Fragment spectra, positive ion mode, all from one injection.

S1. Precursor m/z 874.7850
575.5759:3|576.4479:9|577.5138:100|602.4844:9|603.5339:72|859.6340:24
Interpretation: Tentative composition C55H104NO6+. Retention time: 33.9 min.
Peak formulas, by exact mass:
  603.5339 C39H71O4+
  577.5138 C37H69O4+

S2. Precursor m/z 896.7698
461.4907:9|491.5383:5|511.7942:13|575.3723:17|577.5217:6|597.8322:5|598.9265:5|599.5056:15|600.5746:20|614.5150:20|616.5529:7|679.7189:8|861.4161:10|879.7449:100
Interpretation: Ion C57H102NO6+, likely [M+NH4]+ of C57H98O6; structure open. Confidence 1.00. Retention time: 27.3 min.
Peak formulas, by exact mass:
  879.7449 C57H99O6+ (NH3 lost)
  616.5529 C36H74NO6+
  614.5150 C39H68NO4+
  600.5746 C40H74NO2+
  599.5056 C39H67O4+
  577.5217 C37H69O4+

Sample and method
Sample origin: Mus musculus
MS platform: LTQ-FT Thermo Scientific
Study design: Lipid droplets were isolated from hepatocytes of mice that were fed normal chow, fasted, or fed a high-fat diet. Lipidomic profiles of triacylglycerols and phospholipids were compared to see how nutritional stress changes the lipid droplet lipidome.
Sample: genotype: wild type; treatment: fasted, normal chow diet; method: phospholipid positive mode LC-MS, FT-ICR; material: hepatocyte lipid droplets
Dataset: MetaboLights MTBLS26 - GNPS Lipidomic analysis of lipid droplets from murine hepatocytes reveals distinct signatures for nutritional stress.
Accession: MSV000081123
